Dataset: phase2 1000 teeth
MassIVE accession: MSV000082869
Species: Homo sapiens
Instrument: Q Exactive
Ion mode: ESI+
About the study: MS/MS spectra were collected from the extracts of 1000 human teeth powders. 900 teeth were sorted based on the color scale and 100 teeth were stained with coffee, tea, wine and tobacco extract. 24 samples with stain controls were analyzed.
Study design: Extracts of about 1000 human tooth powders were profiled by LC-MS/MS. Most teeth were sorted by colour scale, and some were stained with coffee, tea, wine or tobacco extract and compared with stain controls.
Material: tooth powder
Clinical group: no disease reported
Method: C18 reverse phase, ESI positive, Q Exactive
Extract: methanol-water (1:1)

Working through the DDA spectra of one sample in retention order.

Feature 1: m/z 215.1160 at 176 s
strong (>30%): 215.1162 [precursor]
medium (5-30%): 131.0480 [C9H7O+ (loss of C4H8N2)] 85.0754 [C4H9N2+] 137.0697 [C7H9N2O+ (loss of C6H6)] 198.0894 [C13H12NO+ (loss of NH3)]
weak (<5%): 105.0689 [C8H9+] 91.0534 [C7H7+] 197.1055 [C13H13N2+ (loss of H2O)] 170.0950 [C12H12N+ (loss of CH3NO)] 124.0619 [C6H8N2O+•] 113.0782 103.0535 [C8H7+] 95.0847 [C7H11+] 151.0742 123.0791 [C8H11O+ (loss of C5H4N2)] 112.0749 [C6H10NO+] 109.0751 [C6H9N2+] 173.1058 [C11H13N2+ (loss of C2H2O)]
Annotation: Likely formula C13H14N2O ([M+H]+, ion C13H15N2O+). (p = 0.83)

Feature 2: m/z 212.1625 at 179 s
strong (>30%): 149.1312 [C11H17+ (loss of CH5NO2)] 167.1417 [C11H19O+ (loss of CH3NO)] 109.1003 [C8H13+]
medium (5-30%): 121.1001 [C9H13+ (loss of C3H9NO2)] 107.0846 [C8H11+] 177.1258 [C12H17O+ (loss of H2O + NH3)] 159.1156 [C12H15+ (loss of 2 H2O + NH3)] 95.0847 [C7H11+] 93.0692 [C7H9+] 195.1362 [C12H19O2+ (loss of NH3)] 123.1158 [C9H15+ (loss of C3H7NO2)]
weak (<5%): 83.0849 [C6H11+] 137.0948 212.1625 [precursor] 81.0693 111.0796
Annotation: Composition C12H22NO2+; not identified further. (p = 1.00)

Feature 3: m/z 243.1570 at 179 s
strong (>30%): 199.1311 [C11H19O3+ (loss of C2H4O)]
medium (5-30%): 109.1003 [C8H13+] 137.0949 [C9H13O+] 119.0845 [C9H11+] 91.0534 [C7H7+] 155.1053 [C9H15O2+ (loss of C4H8O2)] 95.0847 [C7H11+]
weak (<5%): 81.0693 93.0690 181.1207 99.0432 83.0850
Annotation: Composition C13H23O4+; not identified further. (p = 0.98).
Structure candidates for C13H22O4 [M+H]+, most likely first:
- ethenyl 8-(1,3-dioxolan-2-yl)octanoate, C=COC(=O)CCCCCCCC1OCCO1 0.26
- C=COCCOC(=O)CCCCCCCC=O (in silico) 0.07
- O=C1CCCCCCC=COCCOCCO1 (in silico) 0.04
- something else 0.63

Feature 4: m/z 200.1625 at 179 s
strong (>30%): 95.0847 [C7H11+] 81.0693 [C6H9+] 147.1155 [C11H15+ (loss of 2 H2O + NH3)] 85.0641 [C5H9O+] 165.1260 [C11H17O+ (loss of H2O + NH3)] 105.0690 [C8H9+ (loss of C3H13NO2)]
medium (5-30%): 183.1363 [C11H19O2+ (loss of NH3)] 119.0845 [C9H11+ (loss of C2H11NO2)] 123.1157 [C9H15+ (loss of C2H7NO2)] 91.0534 [C7H7+] 121.1001 [C9H13+ (loss of C2H9NO2)] 200.1609 [precursor] 137.1312 [C10H17+ (loss of CH5NO2)] 99.0796 [C6H11O+] 97.0640 [C6H9O+] 79.0537 [C6H7+] 83.0850 [C6H11+] 107.0847 [C8H11+ (loss of C3H11NO2)]
Annotation: Composition C11H22NO2+; not identified further. (p = 0.96)

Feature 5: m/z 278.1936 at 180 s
strong (>30%): 199.1310 [C11H19O3+ (loss of C2H9NO2)]
medium (5-30%): 243.1568 [C13H23O4+ (loss of H2O + NH3)] 109.1002 [C8H13+] 173.1157 [C9H17O3+] 137.0948 [C9H13O+]
weak (<5%): 155.1053 147.0427 119.0845 218.1157
Annotation: Composition C13H28NO5+; not identified further. Class: Fatty Acyls. (p = 1.00)

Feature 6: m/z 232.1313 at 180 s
strong (>30%): 82.0282 [C4H4NO+] 190.0844 [C11H12NO2+ (loss of C3H6)] 232.1315 [precursor]
medium (5-30%): 179.1414 131.0481 [C9H7O+] 155.1055 [C9H15O2+ (loss of C5H3N)] 161.1311 [C12H17+ (loss of C2HNO2)] 113.0586 [C6H9O2+] 197.1519 137.0945 [C9H13O+ (loss of C5H5NO)] 214.1205 [C14H16NO+ (loss of H2O)] 109.1000 [C8H13+] 123.1157 [C9H15+] 95.0847 [C7H11+]
weak (<5%): 162.0902 [C10H12NO+ (loss of C4H6O)] 121.1001 84.0802 148.0744
Annotation: Tentative composition C14H18NO2+. (p = 0.87)

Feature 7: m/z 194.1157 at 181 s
strong (>30%): 106.0642 [C7H8N+ (loss of C4H8O2)] 194.1157 [precursor]
medium (5-30%): 135.0428 [C8H7O2+ (loss of C3H9N)]
weak (<5%): 162.0535 89.0589 176.1049
Annotation: Likely formula C11H15NO2 ([M+H]+, ion C11H16NO2+). (p = 0.99).
Structure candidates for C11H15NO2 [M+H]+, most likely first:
- ethyl 3-(4-aminophenyl)propanoate, CCOC(=O)CCc1ccc(N)cc1 0.12
- something else 0.88

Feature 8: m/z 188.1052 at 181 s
strong (>30%): 188.1046 [precursor]
medium (5-30%): 91.0534 [C7H7+ (loss of C5H7NO)] 105.0690 [C8H9+ (loss of C4H5NO)] 160.1108 [C11H14N+ (loss of CO)] 143.0844 [C11H11+ (loss of CH3NO)] 110.0590 [C6H8NO+ (loss of C6H6)]
weak (<5%): 171.0789 [C12H11O+ (loss of NH3)] 96.0435 [C5H6NO+ (loss of C7H8)] 145.0998 [C11H13+ (loss of HNCO)] 170.0947 [C12H12N+ (loss of H2O)] 146.0582 [C9H8NO+ (loss of C3H6)] 161.1061 129.0690 [C10H9+ (loss of C2H5NO)] 117.0689 [C9H9+ (loss of C3H5NO)] 160.0743 [C10H10NO+ (loss of C2H4)] 128.0604 [C10H8+•] 146.0950 [C10H12N+ (loss of C2H2O)] 173.0815
Annotation: Composition C12H14NO+; not identified further. (p = 0.99)

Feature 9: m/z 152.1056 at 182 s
strong (>30%): 152.1057 [precursor] 96.0435 [C5H6NO+ (loss of C4H8)]
medium (5-30%): 88.0224 124.1109 [C8H14N+ (loss of CO)] 110.0590 [C6H8NO+ (loss of C3H6)] 124.0745 [C7H10NO+ (loss of C2H4)] 137.0819 109.0515
weak (<5%): 82.0646 [C5H8N+ (loss of C4H6O)] 134.0588 97.0276 123.0667 88.0035 96.0798 134.0950 79.0172 107.0842
Annotation: Composition C9H14NO+; not identified further. (p = 1.00)

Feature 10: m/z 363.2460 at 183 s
strong (>30%): 185.1632 [C10H21N2O+] 287.1936 [C14H27N2O4+ (loss of C3H8O2)] 243.2043 [C13H27N2O2+] 142.1578 [C9H20N+] 168.1368 [C10H18NO+]
medium (5-30%): 261.2149 [C13H29N2O3+] 269.1832 [C14H25N2O3+ (loss of C3H10O3)] 226.1783 [C13H24NO2+] 98.0955 [C6H12N+] 112.0747 [C6H10NO+] 159.1841 [C9H23N2+] 345.2366 [C17H33N2O5+ (loss of H2O)] 126.1266 [C8H16N+]
weak (<5%): 83.0849 [C6H11+] 112.1108 [C7H14N+] 126.0901 [C7H12NO+] 102.0539 98.0593
Annotation: Likely formula C17H34N2O6 ([M+H]+, ion C17H35N2O6+). (p = 0.98).
Structure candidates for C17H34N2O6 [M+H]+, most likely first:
- O=C(NCCCCCCCCCNC(=O)OCCCO)OCCCO (in silico) 0.15
- something else 0.85

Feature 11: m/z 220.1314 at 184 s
strong (>30%): 220.1319 [precursor] 105.0689 [C8H9+] 161.0946 [C11H13O+ (loss of C2H5NO)] 202.1202 [C13H16NO+ (loss of H2O)]
medium (5-30%): 202.0845 178.1212 [C11H16NO+ (loss of C2H2O)] 174.1263 [C12H16N+ (loss of CH2O2)] 136.0744 [C8H10NO+ (loss of C5H8O)] 132.0797 [C9H10N+ (loss of C4H8O2)] 147.0422 [C9H7O2+ (loss of C4H11N)] 174.0904 [C11H12NO+ (loss of C2H6O)] 159.0788 [C11H11O+ (loss of C2H7NO)] 120.0799 [C8H10N+] 91.0535 [C7H7+] 175.1086
weak (<5%): 160.0746 [C10H10NO+ (loss of C3H8O)] 107.0483 [C7H7O+] 203.1408
Annotation: Composition C13H18NO2+; not identified further. (p = 0.99)

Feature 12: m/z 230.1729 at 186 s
strong (>30%): 195.1361 [C12H19O2+ (loss of H2O + NH3)] 212.1625 [C12H22NO2+ (loss of H2O)] 177.1257 [C12H17O+ (loss of 2 H2O + NH3)] 137.0948 [C9H13O+ (loss of C3H11NO2)] 149.1311 [C11H17+ (loss of CH7NO3)] 121.1000 [C9H13+]
medium (5-30%): 213.1466 [C12H21O3+ (loss of NH3)] 166.1576 [C11H20N+ (loss of CH2O2 + H2O)] 135.1155 [C10H15+ (loss of C2H9NO3)] 159.1155 [C12H15+ (loss of H9NO3)] 111.0793 [C7H11O+] 109.1001 [C8H13+] 167.1417 [C11H19O+ (loss of CH5NO2)] 119.0844 [C9H11+] 107.0844 [C8H11+] 83.0849 [C6H11+] 93.0691 [C7H9+]
weak (<5%): 153.1263 [C10H17O+ (loss of C2H7NO2)]
Annotation: Composition C12H24NO3+; not identified further. Class: Lactones. (p = 1.00)

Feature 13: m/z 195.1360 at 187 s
strong (>30%): 137.0948 [C9H13O+ (loss of C3H6O)] 121.1001 [C9H13+ (loss of C3H6O2)]
medium (5-30%): 177.1257 [C12H17O+ (loss of H2O)] 149.1311 [C11H17+ (loss of CH2O2)] 195.1351 [precursor] 119.0845 [C9H11+ (loss of C3H8O2)] 135.1156 [C10H15+ (loss of C2H4O2)] 107.0846 [C8H11+ (loss of C4H8O2)] 111.0795 [C7H11O+ (loss of C5H8O)] 109.1002 [C8H13+ (loss of C4H6O2)] 93.0692 [C7H9+] 85.0642 [C5H9O+] 159.1154 [C12H15+ (loss of 2 H2O)]
weak (<5%): 136.0462 95.0848 [C7H11+] 153.1263 136.1108 81.0695
Annotation: Composition C12H19O2+; not identified further. (p = 1.00)

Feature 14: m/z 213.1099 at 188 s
strong (>30%): 137.0948 [C9H13O+ (loss of C2H4O3)] 121.1000 [C9H13+ (loss of C2H4O4)] 195.1361 177.1257 149.1311 181.0842 [C10H13O3+ (loss of CH4O)] 153.0896 [C9H13O2+ (loss of C2H4O2)]
medium (5-30%): 109.1002 [C8H13+] 111.0794 [C7H11O+] 119.0845 [C9H11+ (loss of C2H6O4)] 135.1156 [C10H15+ (loss of CH2O4)] 107.0846 [C8H11+] 83.0849 [C6H11+] 153.1259 93.0690 [C7H9+] 95.0846 [C7H11+] 85.0641 [C5H9O+] 159.1154
Annotation: Composition C11H17O4+; not identified further. (p = 0.93)

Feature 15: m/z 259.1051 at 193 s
strong (>30%): 259.1047 [precursor] 187.0849 [C11H11N2O+ (loss of C3H4O2)]
weak (<5%): 242.2000 118.0640 [C8H8N+] 213.1000 [C13H13N2O+ (loss of CH2O2)] 89.0589 91.0538 184.0740 144.0798 231.1472 241.1320
Annotation: Tentative composition C14H15N2O3+. (p = 0.77)

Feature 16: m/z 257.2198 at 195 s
strong (>30%): 240.1937 [C14H26NO2+ (loss of NH3)]
medium (5-30%): 194.1886 [C13H24N+ (loss of CH5NO2)] 100.0749 [C5H10NO+] 95.0845 [C7H11+] 177.1624 [C13H21+ (loss of CH8N2O2)] 125.0696 [C6H9N2O+] 187.0852
weak (<5%): 81.0692 [C6H9+] 121.1001 [C9H13+] 135.1156 [C10H15+] 257.2208 [precursor] 212.1991 229.1316 156.1009 83.0850 222.1834 124.1109 138.1266
Annotation: Likely formula C14H28N2O2 ([M+H]+, ion C14H29N2O2+). Class: Fatty Acyls. (p = 0.78).
Structure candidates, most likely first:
- tetradecanediamide, NC(=O)CCCCCCCCCCCCC(N)=O as [M+H]+ 0.44
- 13-cyanotridecanoic acid, N#CCCCCCCCCCCCCC(=O)O as [M+NH4]+ 0.07
- something else 0.49

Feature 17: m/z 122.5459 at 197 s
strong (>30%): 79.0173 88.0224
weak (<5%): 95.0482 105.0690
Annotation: Not annotated.

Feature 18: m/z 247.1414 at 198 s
strong (>30%): 247.1422 [precursor] 105.0689 [C8H9+]
medium (5-30%): 219.1474 [C13H19N2O+ (loss of CO)] 124.0857 96.0435 [C5H6NO+] 229.1328
weak (<5%): 84.0802 [C5H10N+] 109.0636 [C7H9O+] 177.1009 [C10H13N2O+ (loss of C4H6O)] 97.0470 151.1106 205.0984 91.0535 108.0795 103.0534
Annotation: Composition C14H19N2O2+; not identified further. (p = 0.99)

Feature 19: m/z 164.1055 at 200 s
strong (>30%): 164.1055 [precursor]
medium (5-30%): 122.0953 [C8H12N+ (loss of C2H2O)] 136.0745 [C8H10NO+ (loss of C2H4)] 106.0359 118.0640 [C8H8N+ (loss of C2H6O)] 136.1108 [C9H14N+ (loss of CO)] 105.0690 [C8H9+ (loss of C2H5NO)] 108.0797 [C7H10N+ (loss of C3H4O)]
weak (<5%): 109.0639 [C7H9O+ (loss of C3H5N)] 105.0327 [C7H5O+ (loss of C3H9N)] 146.0950 [C10H12N+ (loss of H2O)] 140.0693 122.0588 [C7H8NO+ (loss of C3H6)] 94.0643 [C6H8N+ (loss of C4H6O)] 91.0533 [C7H7+ (loss of C3H7NO)] 147.0791 [C10H11O+ (loss of NH3)] 100.0234 119.0847 [C9H11+ (loss of CH3NO)]
Annotation: Composition C10H14NO+; not identified further. (p = 0.99)

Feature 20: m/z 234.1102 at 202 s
strong (>30%): 86.0957 [C5H12N+] 107.0482 [C7H7O+] 115.0379 [C5H7O3+]
medium (5-30%): 202.0842 [C12H12NO2+ (loss of CH4O)] 120.0798 [C8H10N+] 87.0432 [C4H7O2+] 174.0897 [C11H12NO+ (loss of C2H4O2)] 216.1366
Annotation: Composition C13H16NO3+; not identified further. (p = 0.99).
Structure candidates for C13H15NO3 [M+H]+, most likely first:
- methyl 4-(2,3-dihydroindol-1-yl)-4-oxobutanoate, COC(=O)CCC(=O)N1CCc2ccccc21 0.18
- COC(=O)CCC(=O)NC=Cc1ccccc1 (in silico) 0.06
- something else 0.76

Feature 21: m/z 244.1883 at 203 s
strong (>30%): 226.1781 [C13H24NO2+ (loss of H2O)] 180.1730 [C12H22N+ (loss of CH2O2 + H2O)]
medium (5-30%): 163.1466 [C12H19+ (loss of CH7NO3)] 81.0693 [C6H9+] 83.0849 [C6H11+] 95.0846 [C7H11+] 107.0845 [C8H11+] 121.1000 [C9H13+] 181.1570 [C12H21O+ (loss of CH5NO2)] 97.1003 [C7H13+] 208.1676 [C13H22NO+ (loss of 2 H2O)] 198.1833 [C12H24NO+ (loss of CH2O2)] 173.1309 [C13H17+ (loss of H9NO3)]
weak (<5%): 93.0691 [C7H9+] 124.1109 111.0794 97.0639 138.1265
Annotation: Likely formula C13H25NO3 ([M+H]+, ion C13H26NO3+). Class: Fatty Acyls. (p = 0.99).
Structure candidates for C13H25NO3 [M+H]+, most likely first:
- 13-amino-13-oxotridecanoic acid, NC(=O)CCCCCCCCCCCC(=O)O (in silico) 0.21
- something else 0.79

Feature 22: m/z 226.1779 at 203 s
strong (>30%): 226.1781 [precursor] 180.1730 [C12H22N+ (loss of CH2O2)] 163.1467 [C12H19+ (loss of CH5NO2)]
medium (5-30%): 81.0693 [C6H9+] 83.0849 [C6H11+] 95.0846 [C7H11+] 107.0845 [C8H11+] 121.1000 [C9H13+] 97.1003 [C7H13+] 181.1569 [C12H21O+ (loss of CH3NO)] 93.0690 [C7H9+] 173.1309 [C13H17+ (loss of 2 H2O + NH3)] 198.1833 124.1109 [C8H14N+] 208.1676 [C13H22NO+ (loss of H2O)] 111.0794 [C7H11O+] 97.0639 [C6H9O+] 114.0902 [C6H12NO+]
Annotation: Level 3: related to the [M+H-H2O]+ ion of Brassylic acid, O=C(O)CCCCCCCCCCCC(=O)O, with +HN -O (-0.9840 Da). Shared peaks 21, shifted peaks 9. That gives C13H24NO2+. Suggests O replaced by NH (such as acid to amide). The link is tentative. Possibly an in-source product of 21.

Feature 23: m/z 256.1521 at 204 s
strong (>30%): 163.0739 [C10H11O2+ (loss of C3H11NO2)] 105.0325 [C7H5O+]
medium (5-30%): 232.9254 204.9312 250.9361
weak (<5%): 228.0833 176.9367 84.9589
Annotation: Likely formula C13H18O4 ([M+NH4]+, ion C13H22NO4+). Class: Benzene and substituted derivatives. (p = 0.95).
Structure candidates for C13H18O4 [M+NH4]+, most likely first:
- 1-(1-hydroxypropan-2-yloxy)propan-2-yl benzoate, CC(CO)OCC(C)OC(=O)c1ccccc1 0.13
- 1-(2-hydroxypropoxy)propan-2-yl benzoate, CC(O)COCC(C)OC(=O)c1ccccc1 0.10
- 2-(2-hydroxypropoxy)propyl benzoate, CC(O)COC(C)COC(=O)c1ccccc1 0.08
- 2-(1-hydroxypropan-2-yloxy)propyl benzoate, CC(CO)OC(C)COC(=O)c1ccccc1 0.05
- something else 0.64

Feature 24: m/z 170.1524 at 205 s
strong (>30%): 170.1524 [precursor]
medium (5-30%): 114.0904 [C6H12NO+ (loss of C4H8)] 97.0639 [C6H9O+ (loss of C4H11N)] 128.9496
weak (<5%): 146.9599 100.0748 [C5H10NO+ (loss of C5H10)] 86.0594 [C4H8NO+ (loss of C6H12)] 128.1422 [C8H18N+ (loss of C2H2O)] 128.0806 81.0693 [C6H9+ (loss of C4H11NO)] 83.0849 [C6H11+ (loss of C4H9NO)] 92.0483 128.1057 [C7H14NO+ (loss of C3H6)] 82.0726 83.0484 [C5H7O+ (loss of C5H13N)] 114.1269 [C7H16N+ (loss of C3H4O)] 124.0748 97.1004 [C7H13+ (loss of C3H7NO)]
Annotation: Likely formula C10H19NO ([M+H]+, ion C10H20NO+). (p = 0.97).
Structure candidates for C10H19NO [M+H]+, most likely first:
- N-(2-methylpropyl)hex-2-enamide, CCCC=CC(=O)NCC(C)C 0.27
- something else 0.73

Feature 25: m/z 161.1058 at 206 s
strong (>30%): 120.0796 [C8H10N+ (loss of C2H3N)] 107.0719 [C7H9N+•] 161.1058 [precursor]
medium (5-30%): 106.0641 [C7H8N+ (loss of C3H5N)]
weak (<5%): 108.0796
Annotation: Composition C10H13N2+; not identified further. Class: Organonitrogen compounds. (p = 1.00)

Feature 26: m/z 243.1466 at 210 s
strong (>30%): 243.1481 [precursor]
medium (5-30%): 105.0690 [C8H9+] 94.0279 [C5H4NO+] 91.0536 [C7H7+] 184.1100 [C13H14N+ (loss of C2H5NO)]
weak (<5%): 139.0850 [C7H11N2O+] 226.1212 [C15H16NO+ (loss of NH3)] 198.1256 [C14H16N+ (loss of CH3NO)] 109.1003 [C8H13+] 81.0690 [C6H9+] 173.0778 86.0957 [C5H12N+] 215.1530 [C14H19N2+ (loss of CO)] 95.0848 [C7H11+] 150.0900 [C9H12NO+ (loss of C6H7N)] 83.0849 [C6H11+] 160.0698 152.0933 [C8H12N2O+•]
Annotation: Likely formula C15H18N2O ([M+H]+, ion C15H19N2O+). (p = 0.80)

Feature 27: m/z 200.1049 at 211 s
strong (>30%): 200.1045 [precursor] 105.0690 [C8H9+ (loss of C5H5NO)] 91.0535 [C7H7+]
medium (5-30%): 122.0589 [C7H8NO+ (loss of C6H6)] 140.0694 133.0634 [C9H9O+ (loss of C4H5N)] 172.1106 [C12H14N+ (loss of CO)] 146.9600 158.0951 [C11H12N+ (loss of C2H2O)]
weak (<5%): 128.9495 96.0436 [C5H6NO+] 131.0480 [C9H7O+ (loss of C4H7N)] 182.0945 [C13H12N+ (loss of H2O)] 158.9596 135.9438
Annotation: Likely formula C13H13NO ([M+H]+, ion C13H14NO+). (p = 0.85).
Structure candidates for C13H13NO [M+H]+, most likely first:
- 3-phenyl-1-(1H-pyrrol-2-yl)propan-1-one, O=C(CCc1ccccc1)c1ccc[nH]1 0.33
- 3-Phenyl-1-(pyrrol-1-yl)propan-1-one, O=C(CCc1ccccc1)n1cccc1 0.04
- something else 0.63

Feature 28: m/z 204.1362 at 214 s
strong (>30%): 204.1363 [precursor] 83.0485 [C5H7O+]
medium (5-30%): 105.0690 [C8H9+ (loss of C5H9NO)] 131.0480 [C9H7O+ (loss of C4H11N)] 148.0744 [C9H10NO+ (loss of C4H8)]
weak (<5%): 91.0533 [C7H7+] 122.0951 [C8H12N+ (loss of C5H6O)] 162.0895 [C10H12NO+ (loss of C3H6)] 145.0995 [C11H13+ (loss of C2H5NO)] 159.1154 [C12H15+ (loss of CH3NO)] 117.0686 [C9H9+ (loss of C4H9NO)] 186.0899 131.0839 [C10H11+ (loss of C3H7NO)] 176.1413 175.0971 187.1096 161.0824 145.0637
Annotation: Likely formula C13H17NO ([M+H]+, ion C13H18NO+). (p = 0.75)

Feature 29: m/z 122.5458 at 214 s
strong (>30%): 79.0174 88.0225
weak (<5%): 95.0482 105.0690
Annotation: Not annotated.
